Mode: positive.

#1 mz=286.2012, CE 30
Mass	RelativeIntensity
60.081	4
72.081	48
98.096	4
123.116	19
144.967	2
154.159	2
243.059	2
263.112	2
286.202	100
Ion formula C15H28NO4+; adduct and structure open. Estimated probability 1.00. Elutes at 0.7 min.

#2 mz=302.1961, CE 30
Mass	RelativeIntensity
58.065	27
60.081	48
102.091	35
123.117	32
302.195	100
Fragment formulas: 123.117 C9H15+, 102.091 C5H12NO+, 60.081 C3H10N+, 58.065 C3H8N+. Ion formula C15H28NO5+; adduct and structure open. Estimated probability 0.98. Elutes at 0.7 min.

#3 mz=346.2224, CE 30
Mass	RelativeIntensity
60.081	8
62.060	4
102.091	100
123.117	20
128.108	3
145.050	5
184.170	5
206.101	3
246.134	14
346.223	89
Fragment formulas: 246.134 C11H20NO5+, 123.117 C9H15+, 102.091 C5H12NO+, 60.081 C3H10N+. C17H32NO6+; most likely C17H31NO6 as [M+H]+. No structure assigned. Estimated probability 0.97. Elutes at 0.8 min.
Possible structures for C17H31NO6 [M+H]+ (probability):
  CC1(C)CC(OC(=O)CCC(=O)OCCO)CC(C)(C)N1CCO (in silico) (16%)
  CC1(C)CC(OCCOC(=O)CCC(=O)O)CC(C)(C)N1CCO (in silico) (5%)
  none of these (79%)

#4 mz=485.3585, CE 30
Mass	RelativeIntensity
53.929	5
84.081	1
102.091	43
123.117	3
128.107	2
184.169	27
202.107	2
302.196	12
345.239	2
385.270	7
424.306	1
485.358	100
Fragment formulas: 385.270 C20H37N2O5+, 302.196 C15H28NO5+, 184.169 C11H22NO+, 102.091 C5H12NO+. Ion formula C26H49N2O6+; adduct and structure open. Estimated probability 1.00. Elutes at 0.8 min.

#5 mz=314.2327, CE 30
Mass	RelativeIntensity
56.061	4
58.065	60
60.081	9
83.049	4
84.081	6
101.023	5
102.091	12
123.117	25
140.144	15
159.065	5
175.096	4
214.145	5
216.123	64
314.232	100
Peaks explained: 216.123 C10H18NO4+, 123.117 C9H15+, 58.065 C3H8N+. Ion formula C17H32NO4+; adduct and structure open. Estimated probability 1.00. Elutes at 0.8 min.

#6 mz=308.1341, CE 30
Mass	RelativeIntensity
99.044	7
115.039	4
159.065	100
Fragment formulas: 159.065 C7H11O4+, 99.044 C5H7O2+. C12H22NO8+; most likely C12H18O8 as [M+NH4]+. No structure assigned. Estimated probability 0.99. Elutes at 0.8 min.
Possible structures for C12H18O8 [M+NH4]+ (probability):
  2,3-diacetyloxypropyl 2-acetyloxypropanoate, CC(=O)OCC(COC(=O)C(C)OC(C)=O)OC(C)=O (11%)
  2-(3-acetyloxypropanoyloxy)ethyl 3-acetyloxypropanoate, CC(=O)OCCC(=O)OCCOC(=O)CCOC(C)=O (8%)
  CC(=O)OCC(COC(C)=O)OC(=O)C(C)OC(C)=O (in silico) (3%)
  5-(1,3-diacetyloxypropan-2-yloxy)-5-oxopentanoic acid, CC(=O)OCC(COC(C)=O)OC(=O)CCCC(=O)O (3%)
  none of these (75%)

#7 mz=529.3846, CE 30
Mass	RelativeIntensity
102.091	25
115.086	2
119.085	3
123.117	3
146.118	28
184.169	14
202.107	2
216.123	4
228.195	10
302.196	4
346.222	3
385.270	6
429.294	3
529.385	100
Fragments: 146.118 C7H16NO2+, 102.091 C5H12NO+. Ion formula C28H53N2O7+; adduct and structure open. Estimated probability 0.97. Elutes at 0.8 min.

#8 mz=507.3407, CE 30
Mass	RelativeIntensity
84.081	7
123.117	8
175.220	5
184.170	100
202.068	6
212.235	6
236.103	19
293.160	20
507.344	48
C26H48N2NaO6+; most likely C26H48N2O6 as [M+Na]+. No structure assigned. Another ion of the same compound would help confirm this. Estimated probability 0.92. Elutes at 0.8 min.

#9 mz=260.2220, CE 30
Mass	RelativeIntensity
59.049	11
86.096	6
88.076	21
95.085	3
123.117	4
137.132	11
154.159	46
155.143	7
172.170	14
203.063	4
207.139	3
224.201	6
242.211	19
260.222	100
C14H30NO3+; most likely C14H29NO3 as [M+H]+. No structure assigned. Estimated probability 0.76. Elutes at 0.8 min.

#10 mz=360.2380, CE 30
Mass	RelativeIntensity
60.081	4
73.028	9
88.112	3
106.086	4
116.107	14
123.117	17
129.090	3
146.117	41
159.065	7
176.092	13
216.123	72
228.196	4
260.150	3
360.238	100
Assigned ions: 216.123 C10H18NO4+, 146.117 C7H16NO2+. C18H34NO6+; most likely C18H33NO6 as [M+H]+. No structure assigned. Estimated probability 0.86. Elutes at 0.8 min.
Possible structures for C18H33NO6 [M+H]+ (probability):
  COC(=O)CCC(=O)OC1CC(C)(C)N(OCC(C)(C)O)C(C)(C)C1 (34%)
  CC(C)(O)CON1C(C)(C)CC(OC(=O)CCCC(=O)O)CC1(C)C (11%)
  none of these (55%)

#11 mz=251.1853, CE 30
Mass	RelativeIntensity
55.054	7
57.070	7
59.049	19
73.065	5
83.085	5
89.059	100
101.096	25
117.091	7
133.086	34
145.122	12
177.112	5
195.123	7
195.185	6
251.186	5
[M+H]+, C12H26O5, CCCCOCCOCCOCCOCCO, Tetraethyleneglycol monobutyl ether [level 2]. Elutes at 0.8 min.

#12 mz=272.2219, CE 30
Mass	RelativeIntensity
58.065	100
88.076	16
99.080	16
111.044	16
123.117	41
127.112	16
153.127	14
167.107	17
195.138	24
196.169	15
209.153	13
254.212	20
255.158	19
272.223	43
Fragments: 195.138 C12H19O2+, 127.112 C8H15O+, 123.117 C9H15+, 111.044 C6H7O2+, 88.076 C4H10NO+, 58.065 C3H8N+. Ion formula C15H30NO3+; adduct and structure open. Estimated probability 0.99. Elutes at 0.9 min.

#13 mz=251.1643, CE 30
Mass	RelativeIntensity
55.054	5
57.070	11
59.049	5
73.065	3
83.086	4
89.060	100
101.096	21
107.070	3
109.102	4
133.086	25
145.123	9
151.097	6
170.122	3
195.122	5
Assigned ions: 145.123 C8H17O2+, 109.102 C8H13+, 101.096 C6H13O+, 59.049 C3H7O+, 57.070 C4H9+, 55.054 C4H7+. C15H23O3+; most likely C15H22O3 as [M+H]+. No structure assigned. Estimated probability 0.96. Elutes at 0.9 min.

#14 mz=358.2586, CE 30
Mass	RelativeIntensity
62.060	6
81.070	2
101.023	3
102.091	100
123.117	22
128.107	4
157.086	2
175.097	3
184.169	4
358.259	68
Best ion formula, uncertain: C19H36NO5+. Estimated probability 0.61. Elutes at 0.9 min.
Possible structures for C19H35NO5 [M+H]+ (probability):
  CCCCOC(=O)CCC(=O)OC1CC(C)(C)N(CCO)C(C)(C)C1 (in silico) (12%)
  none of these (88%)

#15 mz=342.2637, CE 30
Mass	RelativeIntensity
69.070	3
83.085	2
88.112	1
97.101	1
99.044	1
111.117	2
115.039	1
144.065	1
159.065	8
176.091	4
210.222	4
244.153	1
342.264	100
Fragments: 210.222 C14H28N+, 176.091 C7H14NO4+, 159.065 C7H11O4+, 111.117 C8H15+, 83.085 C6H11+, 69.070 C5H9+. Ion formula C19H36NO4+; adduct and structure open. Estimated probability 0.97. Elutes at 0.9 min.

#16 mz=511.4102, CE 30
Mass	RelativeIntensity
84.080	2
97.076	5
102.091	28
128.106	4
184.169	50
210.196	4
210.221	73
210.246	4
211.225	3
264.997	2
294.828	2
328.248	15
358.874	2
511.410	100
Peaks explained: 328.248 C18H34NO4+, 210.221 C14H28N+, 184.169 C11H22NO+, 102.091 C5H12NO+. Level 4: C29H55N2O5+. Elutes at 0.9 min.

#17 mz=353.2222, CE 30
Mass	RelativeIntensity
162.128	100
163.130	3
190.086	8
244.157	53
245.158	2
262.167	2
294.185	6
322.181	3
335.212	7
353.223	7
Main product ions: 335.212 C22H27N2O+, 294.185 C20H24NO+, 190.086 C11H12NO2+, 162.128 C11H16N+. Ion formula C22H29N2O2+; adduct and structure open. Class: Oxazinanes. Estimated probability 1.00. Elutes at 0.9 min.

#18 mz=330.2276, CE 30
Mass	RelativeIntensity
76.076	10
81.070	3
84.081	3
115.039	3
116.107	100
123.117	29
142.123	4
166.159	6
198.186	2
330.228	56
Assigned ions: 123.117 C9H15+, 116.107 C6H14NO+, 76.076 C3H10NO+. C17H32NO5+; most likely C17H31NO5 as [M+H]+. No structure assigned. Estimated probability 0.96. Elutes at 0.9 min.
Possible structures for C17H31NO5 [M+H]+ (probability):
  COCCN1C(C)(C)CC(OC(=O)CCCC(=O)O)CC1(C)C (in silico) (9%)
  COCCN1C(C)(C)CC(OC(=O)CCC(=O)OC)CC1(C)C (in silico) (6%)
  none of these (85%)

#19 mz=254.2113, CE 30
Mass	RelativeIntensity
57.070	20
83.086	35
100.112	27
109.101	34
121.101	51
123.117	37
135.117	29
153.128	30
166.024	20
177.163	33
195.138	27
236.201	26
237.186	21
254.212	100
Peaks explained: 123.117 C9H15+, 121.101 C9H13+, 109.101 C8H13+, 83.086 C6H11+. Ion formula C15H28NO2+; adduct and structure open. Estimated probability 0.97. Elutes at 0.9 min.

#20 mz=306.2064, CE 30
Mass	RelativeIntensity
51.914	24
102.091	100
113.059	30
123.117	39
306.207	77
Fragments: 123.117 C9H15+, 113.059 C6H9O2+, 102.091 C5H12NO+. Ion formula C18H28NO3+; adduct and structure open. Estimated probability 0.99. Elutes at 0.9 min.

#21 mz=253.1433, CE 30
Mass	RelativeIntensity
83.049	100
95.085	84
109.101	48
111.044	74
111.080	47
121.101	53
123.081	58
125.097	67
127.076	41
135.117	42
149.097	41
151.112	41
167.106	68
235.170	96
Assigned ions: 167.106 C10H15O2+, 125.097 C8H13O+, 123.081 C8H11O+, 111.044 C6H7O2+, 95.085 C7H11+, 83.049 C5H7O+. Ion formula C14H21O4+; adduct and structure open. Estimated probability 0.93. Elutes at 1.0 min.

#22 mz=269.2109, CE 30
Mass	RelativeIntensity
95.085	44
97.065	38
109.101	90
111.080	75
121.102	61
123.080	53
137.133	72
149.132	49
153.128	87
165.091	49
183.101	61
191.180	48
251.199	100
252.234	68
Peaks explained: 251.199 C16H27O2+, 109.101 C8H13+. Ion formula C16H29O3+; adduct and structure open. Estimated probability 0.97. Elutes at 1.0 min.

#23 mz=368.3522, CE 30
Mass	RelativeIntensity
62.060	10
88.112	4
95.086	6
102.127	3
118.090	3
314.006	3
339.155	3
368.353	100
Main product ions: 102.127 C6H16N+, 95.086 C7H11+, 88.112 C5H14N+, 62.060 C2H8NO+. NAE 21:1, C23H45NO2, [M+H]+; N-acylethanolamine by its class-specific fragments. Elutes at 1.0 min.

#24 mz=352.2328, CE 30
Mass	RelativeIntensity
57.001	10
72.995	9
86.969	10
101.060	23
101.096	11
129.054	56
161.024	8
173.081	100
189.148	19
Main product ions: 189.148 C10H21O3+, 173.081 C8H13O4+, 129.054 C6H9O3+, 101.060 C5H9O2+. C16H34NO7+; most likely C16H30O7 as [M+NH4]+. No structure assigned. Estimated probability 0.95. Elutes at 1.0 min.
Possible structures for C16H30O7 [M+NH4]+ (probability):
  CCCCOCCOCCOCCOC(=O)CCCC(=O)OC (in silico) (18%)
  none of these (82%)

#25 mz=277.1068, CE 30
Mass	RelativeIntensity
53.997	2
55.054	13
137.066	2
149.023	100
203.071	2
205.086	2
Peaks explained: 149.023 C8H5O3+, 55.054 C4H7+. Ion formula C15H17O5+; adduct and structure open. Class: Benzene and substituted derivatives. Estimated probability 0.99. Elutes at 1.1 min.

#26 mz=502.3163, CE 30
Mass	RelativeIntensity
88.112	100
No annotation. Elutes at 1.1 min.

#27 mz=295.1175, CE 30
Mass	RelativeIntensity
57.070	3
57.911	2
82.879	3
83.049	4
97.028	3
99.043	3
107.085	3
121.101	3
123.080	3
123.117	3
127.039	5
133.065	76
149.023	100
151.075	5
Assigned ions: 149.023 C8H5O3+, 133.065 C9H9O+. Ion formula C15H19O6+; adduct and structure open. Estimated probability 0.99. Elutes at 1.1 min.

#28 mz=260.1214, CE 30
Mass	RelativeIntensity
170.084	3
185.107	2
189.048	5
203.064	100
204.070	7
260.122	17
Peaks explained: 203.064 C11H11N2S+, 189.048 C10H9N2S+. Ion C14H18N3S+; neutral C14H17N3S, RDBE 8; structure open. Elutes at 1.1 min.

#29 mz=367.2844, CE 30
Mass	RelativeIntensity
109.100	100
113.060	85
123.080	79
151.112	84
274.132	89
Fragment formulas: 151.112 C10H15O+, 123.080 C8H11O+, 113.060 C6H9O2+, 109.100 C8H13+. Ion formula C22H39O4+; adduct and structure open. Estimated probability 0.93. Elutes at 1.1 min.

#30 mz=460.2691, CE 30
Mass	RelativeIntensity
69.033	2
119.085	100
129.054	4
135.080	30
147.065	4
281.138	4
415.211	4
Main product ions: 281.138 C15H21O5+, 135.080 C9H11O+, 129.054 C6H9O3+, 119.085 C9H11+. Level 4: C26H38NO6+. Elutes at 1.2 min.

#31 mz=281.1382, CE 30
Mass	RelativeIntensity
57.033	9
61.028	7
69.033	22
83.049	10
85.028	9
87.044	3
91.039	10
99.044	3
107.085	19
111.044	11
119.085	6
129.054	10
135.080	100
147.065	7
Main product ions: 135.080 C9H11O+, 69.033 C4H5O+. Ion formula C15H21O5+; adduct and structure open. Estimated probability 1.00. Elutes at 1.2 min.
Possible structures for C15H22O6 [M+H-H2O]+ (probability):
  Cc1ccc(C2OC(CO)C(O)C(C(O)CO)O2)cc1C (27%)
  Cc1ccc(C2OCC(O)C(C(O)C(O)CO)O2)cc1C (9%)
  Cc1ccc(C2OCC(O)C(C(O)C(O)CO)O2)c(C)c1 (7%)
  none of these (57%)

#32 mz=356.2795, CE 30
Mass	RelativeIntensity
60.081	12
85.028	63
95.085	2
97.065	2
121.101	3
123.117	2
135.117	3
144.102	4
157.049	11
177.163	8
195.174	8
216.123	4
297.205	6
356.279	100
Assigned ions: 297.205 C17H29O4+, 195.174 C13H23O+, 177.163 C13H21+, 157.049 C7H9O4+, 85.028 C4H5O2+, 60.081 C3H10N+. Lipid: CAR 13:1 (C20H37NO4, [M+H]+). Elutes at 1.2 min.

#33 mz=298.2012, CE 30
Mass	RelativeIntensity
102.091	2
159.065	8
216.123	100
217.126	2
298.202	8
Assigned ions: 216.123 C10H18NO4+, 159.065 C7H11O4+. Ion formula C16H28NO4+; adduct and structure open. Estimated probability 1.00. Elutes at 1.2 min.

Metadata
MS platform: Thermo Orbitrap ID-X Tribrid
Run type: pooled QC
Method: positive mode lipidomics, C18
Run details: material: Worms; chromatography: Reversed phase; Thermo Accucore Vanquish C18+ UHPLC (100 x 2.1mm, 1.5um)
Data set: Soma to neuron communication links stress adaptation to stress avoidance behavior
